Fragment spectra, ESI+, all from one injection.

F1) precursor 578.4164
MINOR: 67.0550 [C5H7+]; 69.0705 [C5H9+]; 70.0658 [C4H8N+]; 71.0498 [C4H7O+]; 81.0704 [C6H9+]; 85.1016 [C6H13+]; 87.0448 [C4H7O2+]; 88.0397 [C3H6NO2+]; 89.0604; 95.0857 [C7H11+]; 97.1017 [C7H13+]; 99.0444 [C5H7O2+]; 104.1074 [C5H14NO+]; 109.1017 [C8H13+]; 113.0602 [C6H9O2+]; 133.0859; 155.0105 [C3H8O5P+]; 200.2005 [C12H26NO+]; 256.2629 [C16H34NO+]; 284.2935 [C18H38NO+]; 519.3068 | MAJOR: 57.0709; 59.0502; 71.0863 [C5H11+]; 86.0971 [C5H12N+]; 219.1750 [C15H23O+]; 300.2895 [C18H38NO2+] | DOMINANT: 184.0734 [C5H15NO4P+]
ID: LPC 22:1, C30H60NO7P, [M+H]+; lysophosphatidylcholine by its class-specific fragments. Energy setting: 35.

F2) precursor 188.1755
MINOR: 117.1026 [C5H13N2O+ (loss of C4H9N)]; 146.0603 | MAJOR: 171.1493 [C9H19N2O+ (loss of NH3)]; 188.1759 [C9H22N3O+ precursor] | DOMINANT: 72.0816 [C4H10N+]; 100.0763 [C5H10NO+ (loss of C4H12N2)]
ID: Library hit: N1-Acetylspermidine; C9H21N3O; [M+H]+; CC(=O)NCCCNCCCCN. Belongs to Organic acids and derivatives / Carboximidic acids and derivatives. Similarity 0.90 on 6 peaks. Energy setting: 30.

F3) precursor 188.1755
TRACE: 144.0807 | MINOR: 117.1026 [C5H13N2O+ (loss of C4H9N)] | MAJOR: 146.0601; 171.1492 [C9H19N2O+ (loss of NH3)]; 188.1758 [C9H22N3O+ precursor] | DOMINANT: 72.0817 [C4H10N+]; 100.0763 [C5H10NO+ (loss of C4H12N2)]
ID: Neutral formula C9H21N3O ([M+H]+); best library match N1-Acetylspermidine, SMILES CC(=O)NCCCNCCCCN. Belongs to Organic acids and derivatives / Carboximidic acids and derivatives. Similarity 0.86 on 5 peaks. Energy setting: 30.

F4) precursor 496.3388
TRACE: 313.2743 | MINOR: 60.0817; 86.0971 [C5H12N+]; 125.0000 [C2H6O4P+] | DOMINANT: 104.1075 [C5H14NO+]; 184.0735 [C5H15NO4P+]
ID: Lipid: LPC 16:0 (C24H50NO7P, [M+H]+). Energy setting: 35.

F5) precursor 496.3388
MINOR: 57.0708 [C4H9+]; 66.8913; 73.0291 [C3H5O2+]; 86.0972 [C5H12N+]; 95.0863 [C7H11+]; 120.8425; 136.0669; 137.0960 [C9H13O+]; 292.0449; 365.8304 | MAJOR: 74.0973 [C4H12N+]; 133.0859; 192.1054 | DOMINANT: 89.0603; 104.1073 [C5H14NO+]; 184.0733 [C5H15NO4P+]
ID: [M+H]+ of LPC 16:0, C24H50NO7P (rule-based lipid annotation). Energy setting: 35.

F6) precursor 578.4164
MINOR: 60.0817 [C3H10N+]; 86.0971 [C5H12N+]; 89.0604; 125.0000 [C2H6O4P+] | DOMINANT: 104.1075 [C5H14NO+]; 184.0735 [C5H15NO4P+]
ID: LPC 22:1, C30H60NO7P, [M+H]+; lysophosphatidylcholine by its class-specific fragments. Energy setting: 35.

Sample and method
Organism or sample type: Homo sapiens
MS platform: Thermo LTQ XL
Preparation in this study: Tissue homogenized in 80% methanol, then dichloromethane/methanol (3:1) for lipids; dried extract. UPLC on C18 (50 x 2.1 mm, 1.7 um) with HRMS on Thermo LTQ XL, positive and negative modes.
Study design: Lipidomic profiling of lung tissue from non-small cell lung cancer patients (adenocarcinoma and squamous cell carcinoma) to find discriminant lipids. Tumor tissue was compared with paired adjacent and distant normal tissue, with discovery and validation sets.
Material: lung tissue
Sample metadata: chromatography: Reversed phase; ACQUITY UPLC BEH C18 (50 x 2.1mm,1.7um)
Data set: Tissue Lipidomic Profiling for Detection of Non-Small Cell Lung Cancer
Accession: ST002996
